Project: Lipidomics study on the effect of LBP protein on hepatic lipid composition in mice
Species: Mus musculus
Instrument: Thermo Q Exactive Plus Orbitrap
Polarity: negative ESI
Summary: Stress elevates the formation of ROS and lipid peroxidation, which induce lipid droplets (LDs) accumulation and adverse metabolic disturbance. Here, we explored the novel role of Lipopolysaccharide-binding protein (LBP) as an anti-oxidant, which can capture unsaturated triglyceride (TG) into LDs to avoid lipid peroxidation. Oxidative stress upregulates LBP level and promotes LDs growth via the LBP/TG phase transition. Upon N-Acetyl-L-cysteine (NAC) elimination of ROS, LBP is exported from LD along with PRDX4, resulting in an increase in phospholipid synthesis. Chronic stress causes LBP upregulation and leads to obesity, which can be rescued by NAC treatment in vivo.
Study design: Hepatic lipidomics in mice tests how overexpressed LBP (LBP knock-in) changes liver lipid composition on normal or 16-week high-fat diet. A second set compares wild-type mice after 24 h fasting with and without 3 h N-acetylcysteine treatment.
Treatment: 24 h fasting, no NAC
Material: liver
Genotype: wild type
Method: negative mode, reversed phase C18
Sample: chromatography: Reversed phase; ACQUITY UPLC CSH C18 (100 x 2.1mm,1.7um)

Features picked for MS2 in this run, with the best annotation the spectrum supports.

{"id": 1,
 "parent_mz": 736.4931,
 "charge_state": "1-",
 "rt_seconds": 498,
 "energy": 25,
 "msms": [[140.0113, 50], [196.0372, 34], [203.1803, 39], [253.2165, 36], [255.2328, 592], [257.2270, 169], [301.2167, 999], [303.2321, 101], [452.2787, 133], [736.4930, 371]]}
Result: PE 16:0_20:5, C41H72NO8P, [M-H]-; phosphatidylethanolamine by its class-specific fragments. Chain lengths come from the fragments; sn-positions and double-bond positions are open.
Peak assignments: 736.4930 = precursor; 452.2787 = C21H43NO7P-; 303.2321 = C20H31O2-; 301.2167 = C20H29O2-; 257.2270 = C19H29-; 255.2328 = C16H31O2-; 140.0113 = C2H7NO4P-

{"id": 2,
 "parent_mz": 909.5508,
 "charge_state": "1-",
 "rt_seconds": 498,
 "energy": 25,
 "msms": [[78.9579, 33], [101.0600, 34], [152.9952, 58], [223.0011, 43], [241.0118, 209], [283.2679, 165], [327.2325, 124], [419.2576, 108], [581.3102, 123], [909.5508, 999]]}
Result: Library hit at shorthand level: PI 40:6 | C49H83O13P | [M-H]-. Only the total of carbons and double bonds is known.
Peak assignments: 909.5508 = precursor; 581.3102 = C27H50O11P-; 327.2325 = C22H31O2-; 241.0118 = C6H10O8P-; 223.0011 = C6H8O7P-; 152.9952 = C3H6O5P-

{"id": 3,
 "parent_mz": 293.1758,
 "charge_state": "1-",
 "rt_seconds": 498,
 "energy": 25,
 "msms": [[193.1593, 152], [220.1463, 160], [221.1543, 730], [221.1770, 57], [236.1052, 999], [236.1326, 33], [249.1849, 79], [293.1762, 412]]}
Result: Ion C17H25O4-, likely [M-H]- of C17H26O4; structure open. Confidence 0.97.
Candidates for C17H26O4 [M-H]-, with the chance of each: CC(C)(C)C1=CC(O)(CCC(=O)O)C=C(C(C)(C)C)C1=O (0.36); CCOC(=O)C1=CC(O)(C(C)(C)C)C(=O)C(C(C)(C)C)=C1 (0.04); (3,5-ditert-butyl-4-hydroxyphenyl) 3-hydroxypropanoate, CC(C)(C)c1cc(OC(=O)CCO)cc(C(C)(C)C)c1O (0.04); something else (0.56)
Peak assignments: 293.1762 = precursor; 249.1849 = C16H25O2-; 236.1052 = C13H16O4-•; 221.1543 = C14H21O2-; 220.1463 = C14H20O2-•; 193.1593 = C13H21O-

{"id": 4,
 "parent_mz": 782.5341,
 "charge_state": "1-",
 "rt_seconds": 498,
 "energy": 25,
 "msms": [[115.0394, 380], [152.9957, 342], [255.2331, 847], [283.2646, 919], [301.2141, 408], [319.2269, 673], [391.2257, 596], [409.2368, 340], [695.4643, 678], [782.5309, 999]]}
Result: Ion C43H77NO9P-, likely [M-H]- of C43H78NO9P; structure open. Confidence 0.98.
Peak assignments: 782.5309 = precursor; 695.4643 = C39H68O8P-; 409.2368 = C19H38O7P-; 391.2257 = C19H36O6P-; 319.2269 = C20H31O3-; 283.2646 = C18H35O2-; 255.2331 = C16H31O2-; 152.9957 = C3H6O5P-; 115.0394 = C5H7O3-

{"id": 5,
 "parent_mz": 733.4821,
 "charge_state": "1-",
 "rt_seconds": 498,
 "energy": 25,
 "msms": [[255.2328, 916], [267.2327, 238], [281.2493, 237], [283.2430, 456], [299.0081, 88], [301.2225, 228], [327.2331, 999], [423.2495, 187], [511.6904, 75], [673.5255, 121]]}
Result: [M-H]- of C42H71O8P: CCC=CCC=CCC=CCC=CCC=CCC=CCCC(=O)OC(COC(=O)CCCCCCCCCCCCCCC)COP(=O)(O)OC, or an isomer much like it. Confidence 0.95.
Candidates for C42H71O8P [M-H]-, with the chance of each: CCC=CCC=CCC=CCC=CCC=CCC=CCCC(=O)OC(COC(=O)CCCCCCCCCCCCCCC)COP(=O)(O)OC (0.15); CCC=CCC=CCC=CCC=CCC=CCC=CCCC(=O)OC(COC(=O)CCCCCCCCCCCCCC)COP(=O)(O)OCC (0.07); CCC=CCC=CCC=CCC=CCC=CCC=CCCC(=O)OCC(COP(=O)(O)OC)OC(=O)CCCCCCCCCCCCCCC (in silico) (0.04); CCC=CCC=CCC=CCC=CCC=CCCCC(=O)OC(COC(=O)CCCCCCCC=CCCCCCCCC)COP(=O)(O)OC (0.03); something else (0.71)
Peak assignments: 327.2331 = C22H31O2-; 283.2430 = C21H31-; 281.2493 = C18H33O2-; 267.2327 = C17H31O2-; 255.2328 = C16H31O2-

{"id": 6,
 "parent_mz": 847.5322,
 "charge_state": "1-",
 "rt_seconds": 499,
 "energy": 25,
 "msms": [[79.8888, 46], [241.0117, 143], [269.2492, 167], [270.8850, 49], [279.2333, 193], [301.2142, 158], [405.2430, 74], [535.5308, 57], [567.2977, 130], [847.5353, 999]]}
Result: Lipid: PI 17:0_18:2 (C44H81O13P, [M-H]-). Double-bond positions are not determined.
Peak assignments: 847.5353 = precursor; 405.2430 = C27H33O3-; 279.2333 = C18H31O2-; 269.2492 = C17H33O2-; 241.0117 = C6H10O8P-

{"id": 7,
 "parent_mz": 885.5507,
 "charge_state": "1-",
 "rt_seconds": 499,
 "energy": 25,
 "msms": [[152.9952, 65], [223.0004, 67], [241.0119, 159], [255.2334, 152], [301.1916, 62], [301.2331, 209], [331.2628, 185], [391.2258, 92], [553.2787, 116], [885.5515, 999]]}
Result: Level 3: PI 16:0_22:4 | C47H83O13P | [M-H]-.
Peak assignments: 885.5515 = precursor; 553.2787 = C25H46O11P-; 391.2258 = C19H36O6P-; 255.2334 = C16H31O2-; 241.0119 = C6H10O8P-; 223.0004 = C6H8O7P-; 152.9952 = C3H6O5P-

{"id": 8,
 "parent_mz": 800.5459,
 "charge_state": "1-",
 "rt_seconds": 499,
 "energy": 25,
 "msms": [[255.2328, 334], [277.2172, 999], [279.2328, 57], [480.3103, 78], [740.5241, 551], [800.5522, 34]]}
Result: PC 16:0_18:3, C42H78NO8P, [M+HCOO]-; phosphatidylcholine by its class-specific fragments. Double-bond positions are not determined.
Peak assignments: 800.5522 = precursor; 740.5241 = C41H75NO8P-; 480.3103 = C23H47NO7P-; 279.2328 = C18H31O2-; 277.2172 = C18H29O2-; 255.2328 = C16H31O2-

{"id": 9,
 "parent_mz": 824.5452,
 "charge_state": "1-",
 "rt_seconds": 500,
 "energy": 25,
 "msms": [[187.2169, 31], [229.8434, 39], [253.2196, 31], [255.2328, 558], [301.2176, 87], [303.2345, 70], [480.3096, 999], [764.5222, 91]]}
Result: PC 16:0_20:5, C44H78NO8P, [M+HCOO]-; phosphatidylcholine by its class-specific fragments.
Peak assignments: 764.5222 = C43H75NO8P-; 480.3096 = C23H47NO7P-; 301.2176 = C20H29O2-; 255.2328 = C16H31O2-

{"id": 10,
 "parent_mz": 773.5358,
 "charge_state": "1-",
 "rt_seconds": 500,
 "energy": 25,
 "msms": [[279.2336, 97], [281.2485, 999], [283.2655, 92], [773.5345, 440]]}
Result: phosphatidylglycerol (or its isomer BMP); PG 18:1_18:1; C42H79O10P; [M-H]-. Double-bond positions are not determined.
Peak assignments: 773.5345 = precursor; 281.2485 = C18H33O2-; 279.2336 = C18H31O2-

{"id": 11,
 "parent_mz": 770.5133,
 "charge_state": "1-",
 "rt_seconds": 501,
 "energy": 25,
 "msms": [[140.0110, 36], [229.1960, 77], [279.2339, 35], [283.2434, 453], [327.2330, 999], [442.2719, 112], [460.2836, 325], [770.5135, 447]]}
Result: Ion C45H73NO7P-, likely [M-H]- of C45H74NO7P; structure open. Confidence 0.97.
Peak assignments: 770.5135 = precursor; 460.2836 = C23H43NO6P-; 442.2719 = C23H41NO5P-; 327.2330 = C22H31O2-; 283.2434 = C21H31-; 229.1960 = C17H25-

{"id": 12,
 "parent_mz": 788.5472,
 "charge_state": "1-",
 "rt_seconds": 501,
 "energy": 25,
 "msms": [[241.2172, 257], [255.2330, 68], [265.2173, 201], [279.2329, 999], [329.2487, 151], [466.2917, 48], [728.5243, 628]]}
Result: Level 3: PC 15:0_18:2 | C41H78NO8P | [M+HCOO]-. Double-bond positions are not determined.
Peak assignments: 728.5243 = C40H75NO8P-; 329.2487 = C22H33O2-; 279.2329 = C18H31O2-; 265.2173 = C17H29O2-; 255.2330 = C16H31O2-; 241.2172 = C15H29O2-
